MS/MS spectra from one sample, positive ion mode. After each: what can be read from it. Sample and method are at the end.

MsmsSpectrum(id="F1", pepmass=341.0583, precursorCharge="1+", ions={120.0445: (40, "C7H6NO+"), 121.0478: 3, 176.0167: (8, "C9H6NOS+"), 178.0324: (23, "C9H8NOS+"), 204.0117: (66, "C10H6NO2S+"), 205.0148: 8, 206.0077: 3, 206.0271: (9, "C10H8NO2S+"), 222.0224: (100, "C10H8NO3S+"), 223.0257: 13, 224.0189: 5, 323.0489: (61, "C17H11N2O3S+ (H2O lost)"), 324.0521: 14, 325.0473: 3})
Call: Likely formula C17H12N2O4S ([M+H]+, ion C17H13N2O4S+). Likely class: Benzene and substituted derivatives. (p = 0.91). RT = 20.6 min

MsmsSpectrum(id="F2", pepmass=349.0634, precursorCharge="1+", ions={120.0445: (4, "C7H6NO+"), 137.0054: 1, 146.0243: 1, 172.0431: 1, 178.0321: (1, "C9H8NOS+"), 186.0553: (3, "C11H8NO2+"), 190.0328: 1, 202.0330: (1, "C11H8NOS+"), 213.0659: (1, "C12H9N2O2+"), 230.0275: (14, "C12H8NO2S+"), 231.0305: 2, 232.0240: 1, 307.0539: (4, "C17H11N2O2S+ (C2H2O lost)"), 308.0567: 1, 321.0690: (1, "C18H13N2O2S+ (CO lost)"), 331.0537: (2, "C19H11N2O2S+ (H2O lost)"), 349.0646: (100, "precursor")})
Call: Likely formula C19H12N2O3S ([M+H]+, ion C19H13N2O3S+). (p = 0.97). RT = 19.9 min

MsmsSpectrum(id="F3", pepmass=178.0317, precursorCharge="1+", ions={57.9873: 1, 58.9949: (5, "C2H3S+"), 116.0497: (1, "C8H6N+ (CH2OS lost)"), 117.0571: 2, 120.0445: (1, "C7H6NO+ (C2H2S lost)"), 136.0217: 1, 137.0059: 1, 149.0298: 1, 150.0374: (27, "C8H8NS+ (CO lost)"), 151.0408: 3, 152.0329: 1, 160.0216: 1, 178.0324: (100, "precursor")})
Call: Ion formula C9H8NOS+; adduct and structure open. Possibly formed in the source. (p = 1.00). RT = 19.9 min

MsmsSpectrum(id="F4", pepmass=300.1954, precursorCharge="1+", ions={69.0696: (3, "C5H9+"), 71.0853: (2, "C5H11+"), 81.0701: (3, "C6H9+"), 83.0855: (4, "C6H11+"), 102.0554: (2, "C4H8NO2+"), 120.0445: (2, "C7H6NO+"), 132.0439: (2, "C8H6NO+"), 146.0604: (3, "C9H8NO+"), 158.0600: (2, "C10H8NO+"), 159.0676: (7, "C10H9NO+•"), 160.0762: (3, "C10H10NO+"), 162.0554: (6, "C9H8NO2+"), 172.0749: (3, "C11H10NO+"), 174.0549: (5, "C10H8NO2+"), 175.0618: 2, 176.0706: (3, "C10H10NO2+"), 178.0320: 3, 183.0683: (4, "C12H9NO+•"), 184.0760: (5, "C12H10NO+"), 186.0916: (4, "C12H12NO+"), 188.0714: (9, "C11H10NO2+"), 197.0831: (2, "C13H11NO+•"), 198.0916: (10, "C13H12NO+"), 199.0991: (2, "C13H13NO+•"), 200.1073: (2, "C13H14NO+"), 202.0866: (6, "C12H12NO2+ (C7H14 lost)"), 212.1076: (5, "C14H14NO+ (C5H12O lost)"), 216.1028: (15, "C13H14NO2+ (C6H12 lost)"), 220.0433: 2, 226.1228: (2, "C15H16NO+ (C4H10O lost)"), 230.1184: (2, "C14H16NO2+ (C5H10 lost)"), 268.1701: (2, "C18H22NO+ (CH4O lost)"), 282.1859: (6, "C19H24NO+ (H2O lost)"), 283.1866: 2, 286.1804: (2, "C18H24NO2+ (CH2 lost)"), 300.1964: (100, "precursor")})
Call: Formula only (level 4): C19H25NO2, [M+H]+. RT = 21.0 min

MsmsSpectrum(id="F5", pepmass=238.0527, precursorCharge="1+", ions={58.9949: (23, "C2H3S+"), 86.9900: (100, "C3H3OS+"), 87.9931: 4, 88.9857: 4, 119.0163: (54, "C4H7O2S+"), 120.0194: 3, 120.0446: (97, "C7H6NO+"), 121.0122: 2, 121.0478: 8, 178.0323: (63, "C9H8NOS+ (C2H4O2 lost)"), 179.0354: 7, 180.0284: 3, 238.0536: (37, "precursor")})
Call: Likely formula C11H11NO3S ([M+H]+, ion C11H12NO3S+). Likely class: Carboxylic acids and derivatives. (p = 0.99). RT = 19.8 min.
Structure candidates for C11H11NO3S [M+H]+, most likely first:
COC(=O)C1CSC(c2ccccc2O)=N1 (46%)
not listed (54%)

MsmsSpectrum(id="F6", pepmass=316.2263, precursorCharge="1+", ions={298.2169: (100, "C20H28NO+ (H2O lost)"), 299.2202: 23, 300.2242: 2, 316.2277: (21, "precursor")})
Call: Likely formula C20H29NO2 ([M+H]+, ion C20H30NO2+). Likely class: Quinolines and derivatives. (p = 0.98). RT = 20.5 min

MsmsSpectrum(id="F7", pepmass=554.1733, precursorCharge="1+", ions={120.0451: 4, 178.0326: (4, "C9H8NOS+"), 190.0324: 2, 198.0915: 13, 216.1027: (13, "C13H14NO2+"), 222.0229: 2, 230.1180: (12, "C14H16NO2+"), 244.0794: (4, "C14H14NOS+"), 246.0950: (5, "C14H16NOS+"), 273.0664: (7, "C17H9N2O2+"), 281.0747: (19, "C16H13N2OS+"), 282.0771: 4, 286.1810: 4, 291.0769: (17, "C17H11N2O3+"), 292.0795: 4, 307.0539: (81, "C17H11N2O2S+"), 308.0571: 21, 309.0520: (5, "C16H9N2O5+"), 325.0645: 100, 326.0677: 25, 327.0627: 5, 341.0630: 3, 349.0648: (7, "C19H13N2O3S+"), 350.0704: 4, 359.1386: (5, "C22H19N2O3+"), 375.1172: 16, 376.1200: 6, 391.1123: 3, 393.1264: 9, 394.1310: 2, 397.0159: 3, 417.1276: (23, "C24H21N2O3S+"), 418.1312: 5, 536.1646: (16, "C31H26N3O4S+ (H2O lost)"), 537.1675: 8, 554.1755: (9, "precursor")})
Call: Likely formula C31H27N3O5S ([M+H]+, ion C31H28N3O5S+). (p = 0.96). RT = 20.7 min

MsmsSpectrum(id="F8", pepmass=397.1208, precursorCharge="1+", ions={120.0444: (6, "C7H6NO+"), 146.0596: (5, "C9H8NO+"), 178.0321: (18, "C9H8NOS+"), 184.0760: (6, "C12H10NO+"), 188.0705: (4, "C11H10NO2+"), 190.0322: 100, 191.0361: 11, 192.0285: (5, "C9H6NO4+"), 204.0485: (4, "C11H10NOS+"), 216.0662: (8, "C12H10NO3+"), 217.0433: (24, "C11H9N2OS+"), 218.0456: 4, 222.0225: (4, "C10H8NO3S+"), 226.0866: (5, "C14H12NO2+"), 232.0790: (34, "C13H14NOS+"), 242.0641: (19, "C14H12NOS+"), 260.0740: (47, "C14H14NO2S+"), 261.0777: 7, 263.0820: (6, "C16H11N2O2+"), 283.0891: (6, "C16H15N2OS+"), 288.1958: 5, 289.0083: 7, 293.0925: (10, "C17H13N2O3+"), 307.0541: (34, "C17H11N2O2S+ (C4H10O2 lost)"), 308.0577: 10, 309.0696: (33, "C17H13N2O2S+ (C4H8O2 lost)"), 310.0725: 9, 320.0611: 5, 327.0801: (27, "C17H15N2O3S+ (C4H6O lost)"), 328.0836: 5, 350.0711: 6, 351.1341: (8, "C20H19N2O4+ (CH2S lost)"), 361.1008: (21, "C21H17N2O2S+ (2 H2O lost)"), 362.1054: 5, 379.1118: (18, "C21H19N2O3S+ (H2O lost)"), 380.1161: 5})
Call: Likely formula C21H20N2O4S ([M+H]+, ion C21H21N2O4S+). (p = 0.94). RT = 20.5 min

MsmsSpectrum(id="F9", pepmass=248.0737, precursorCharge="1+", ions={79.0544: 4, 81.0700: (6, "C6H9+"), 120.0449: 3, 190.0328: 10, 191.0400: (14, "C10H9NOS+•"), 192.0480: (100, "C10H10NOS+ (C3H4O lost)"), 193.0513: 12, 194.0443: 3, 200.1070: 4, 220.0431: (31, "C11H10NO2S+ (C2H4 lost)"), 248.0745: (61, "precursor")})
Call: Likely formula C13H13NO2S ([M+H]+, ion C13H14NO2S+). (p = 0.93). RT = 20.8 min

MsmsSpectrum(id="F10", pepmass=302.1748, precursorCharge="1+", ions={57.0697: (5, "C4H9+"), 84.9602: 13, 120.0451: (10, "C7H6NO+"), 146.0592: (7, "C9H8NO+"), 158.0604: (17, "C10H8NO+"), 159.0677: (77, "C10H9NO+•"), 160.0736: 16, 172.0759: (15, "C11H10NO+"), 174.0553: (7, "C10H8NO2+"), 175.0596: 5, 176.0709: (55, "C10H10NO2+"), 184.0751: (14, "C12H10NO+"), 186.0554: (100, "C11H8NO2+"), 186.0905: (6, "C12H12NO+"), 187.0585: 18, 188.0702: (12, "C11H10NO2+"), 198.0920: (9, "C13H12NO+"), 200.0712: (52, "C12H10NO2+"), 200.1071: (7, "C13H14NO+"), 201.0789: (79, "C12H11NO2+•"), 202.0841: 7, 213.1177: 8, 214.0868: (54, "C13H12NO2+ (C5H12O lost)"), 215.0882: 10, 255.1257: (29, "C16H17NO2+•"), 256.1335: (11, "C16H18NO2+ (C2H6O lost)"), 256.1702: (51, "C17H22NO+ (CH2O2 lost)"), 257.1732: 14, 258.1504: 8, 273.1369: (15, "C16H19NO3+•"), 277.9578: 6, 284.1647: (27, "C18H22NO2+ (H2O lost)"), 285.1663: 6, 286.1801: 35, 287.1837: 6, 302.1754: (48, "precursor")})
Call: Likely formula C18H23NO3 ([M+H]+, ion C18H24NO3+). (p = 0.90). RT = 20.1 min

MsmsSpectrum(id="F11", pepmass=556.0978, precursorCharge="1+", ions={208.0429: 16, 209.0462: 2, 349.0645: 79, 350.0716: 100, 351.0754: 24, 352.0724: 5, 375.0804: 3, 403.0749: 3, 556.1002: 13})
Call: Formula C18H15F2N9O10 ([M+H]+), rings plus double bonds: 15. No structure assigned. RT = 21.3 min

MsmsSpectrum(id="F12", pepmass=218.1172, precursorCharge="1+", ions={84.0095: 2, 157.0901: 2, 172.0752: 3, 172.1125: (16, "C12H14N+ (CH2O2 lost)"), 173.1157: 3, 185.0841: 3, 200.1071: (100, "C13H14NO+ (H2O lost)"), 201.1106: 15, 218.1177: (10, "precursor")})
Call: Likely formula C13H15NO2 ([M+H]+, ion C13H16NO2+). (p = 0.94). RT = 20.3 min.
Structure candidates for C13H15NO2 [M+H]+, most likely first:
4-(1H-indol-3-yl)-3-methylbutanoic acid, CC(CC(=O)O)Cc1c[nH]c2ccccc12 (10%)
1-hydroxy-1-(1H-indol-3-yl)-3-methylbutan-2-one, CC(C)C(=O)C(O)c1c[nH]c2ccccc12 (10%)
not listed (80%)

MsmsSpectrum(id="F13", pepmass=252.0687, precursorCharge="1+", ions={70.9950: (8, "C3H3S+"), 73.0105: (29, "C3H5S+"), 120.0445: (9, "C7H6NO+"), 190.0325: 100, 191.0357: 22, 192.0282: 9, 192.0474: (4, "C10H10NOS+ (C2H4O2 lost)"), 210.0586: (20, "C10H12NO2S+ (C2H2O lost)"), 211.0609: 3, 250.0533: 4, 252.0695: (7, "precursor")})
Call: Likely formula C12H13NO3S ([M+H]+, ion C12H14NO3S+). (p = 0.83). RT = 20.1 min

MsmsSpectrum(id="F14", pepmass=356.1023, precursorCharge="1+", ions={211.0504: 4, 282.1028: (19, "C19H12N3+ (C2H2O3 lost)"), 283.1061: 4, 310.0978: (100, "C20H12N3O+ (CH2O2 lost)"), 311.1010: 24, 312.1040: 3, 328.1083: (23, "C20H14N3O2+ (CO lost)"), 329.1113: 6, 338.0930: (4, "C21H12N3O2+ (H2O lost)"), 356.1031: (8, "precursor")})
Call: Likely formula C21H13N3O3 ([M+H]+, ion C21H14N3O3+). (p = 0.99). RT = 20.3 min.
Structure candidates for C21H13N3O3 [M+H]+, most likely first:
Pityriacitrin B, O=C(O)c1cc2c([nH]c3ccccc32)c(C(=O)c2c[nH]c3ccccc23)n1 (43%)
O=C(O)c1cc2c([nH]c3ccccc32)c(=O)c(-c2c[nH]c3ccccc23)n1 (10%)
not listed (47%)

MsmsSpectrum(id="F15", pepmass=351.0791, precursorCharge="1+", ions={70.9952: 2, 114.0908: 4, 120.0453: (6, "C7H6NO+"), 172.0428: 7, 174.0558: (6, "C10H8NO2+"), 178.0329: (13, "C9H8NOS+"), 190.0321: 100, 190.0874: 2, 191.0376: 13, 192.0305: 5, 207.1000: 3, 215.0285: (6, "C11H7N2OS+"), 219.9872: 2, 220.0426: 2, 222.0068: 4, 222.0200: 5, 230.0281: (8, "C12H8NO2S+"), 261.9861: 2, 279.9953: 2, 282.2778: 3, 289.0607: 2, 296.3317: 6, 305.0768: 8, 306.0746: 3, 307.0512: 3, 310.0973: 11, 321.0361: 2, 321.0678: 2, 323.0500: 3, 332.0578: 3, 334.0650: 3, 349.0647: 37, 351.0798: (44, "precursor")})
Call: Likely formula C19H14N2O3S ([M+H]+, ion C19H15N2O3S+). (p = 0.91). RT = 20.5 min

MsmsSpectrum(id="F16", pepmass=367.0741, precursorCharge="1+", ions={120.0450: 4, 172.0395: (100, "C10H6NO2+"), 173.0430: 11, 178.0324: (84, "C9H8NOS+"), 179.0357: 10, 180.0281: 3, 188.0348: (13, "C10H6NO3+"), 189.0390: 3, 190.0321: 16, 190.0499: (61, "C10H8NO3+"), 191.0535: 6, 199.0239: 10, 202.0325: 3, 204.0116: (30, "C10H6NO2S+"), 204.0477: (13, "C11H10NOS+"), 205.0151: 4, 206.0447: (9, "C10H8NO4+"), 222.0223: (69, "C10H8NO3S+"), 223.0257: 8, 224.0189: 4, 230.0271: 3, 260.1653: 8, 287.0644: (4, "C18H11N2S+ (CH4O4 lost)"), 293.0756: 3, 303.0569: 2, 307.0527: 2, 321.0698: (8, "C18H13N2O2S+ (CH2O2 lost)"), 323.0473: 3, 331.0529: (8, "C19H11N2O2S+ (2 H2O lost)"), 332.0568: 2, 349.0648: (42, "C19H13N2O3S+ (H2O lost)"), 350.0679: 9, 351.0808: 16, 352.0817: 5, 365.0594: 25, 367.0733: (6, "precursor")})
Call: Likely formula C19H14N2O4S ([M+H]+, ion C19H15N2O4S+). (p = 0.96). RT = 20.7 min

MsmsSpectrum(id="F17", pepmass=258.1848, precursorCharge="1+", ions={159.0682: (3, "C10H9NO+•"), 172.0761: (1, "C11H10NO+ (C6H14 lost)"), 175.0632: 1, 186.0554: 1, 256.1702: 1, 258.1856: (100, "precursor")})
Call: Likely formula C17H23NO ([M+H]+, ion C17H24NO+). Likely class: Quinolines and derivatives. (p = 1.00). RT = 21.1 min.
Structure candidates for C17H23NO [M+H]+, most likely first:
2-n-octyl-4-hydroxyquinoline, CCCCCCCCc1cc(=O)c2ccccc2[nH]1 (48%)
not listed (52%)

MsmsSpectrum(id="F18", pepmass=220.0422, precursorCharge="1+", ions={57.9870: 1, 73.0107: (6, "C3H5S+"), 84.0097: 1, 85.9824: 2, 91.0541: 1, 101.0058: 1, 107.0491: (2, "C7H7O+"), 119.0495: (2, "C8H7O+"), 120.0446: (8, "C7H6NO+ (C4H4OS lost)"), 121.0652: 1, 123.0260: 1, 125.0056: 1, 132.0443: (2, "C8H6NO+ (C3H4OS lost)"), 133.0534: 1, 134.0606: (2, "C8H8NO+ (C3H2OS lost)"), 137.0059: (4, "C7H5OS+ (C4H5NO lost)"), 146.0599: 1, 147.0678: 4, 148.0740: 1, 149.0292: 1, 159.0680: (7, "C10H9NO+•"), 160.0734: 1, 161.0170: 1, 164.0537: (3, "C9H10NS+ (C2O2 lost)"), 176.0168: (2, "C9H6NOS+ (C2H4O lost)"), 177.0246: (11, "C9H7NOS+•"), 178.0286: 1, 191.0400: (9, "C10H9NOS+•"), 192.0480: (37, "C10H10NOS+ (CO lost)"), 193.0504: 4, 194.0435: 2, 204.0115: (4, "C10H6NO2S+ (CH4 lost)"), 205.0196: (21, "C10H7NO2S+•"), 206.0226: 3, 207.0153: 1, 220.0430: (100, "precursor")})
Call: Ion formula C11H10NO2S+; adduct and structure open. (p = 0.99). RT = 20.9 min

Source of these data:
Organism: Pseudomonas aeruginosa
Acquired on: maXis
Preparation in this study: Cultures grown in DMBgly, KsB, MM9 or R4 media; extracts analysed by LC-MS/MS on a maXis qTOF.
Run details: medium: DMBgly; strain: TUEPA
Title: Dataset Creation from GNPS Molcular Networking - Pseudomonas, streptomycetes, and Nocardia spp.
Keywords: paired omics, Pseudomonas, Nocardia, Streptomycetes
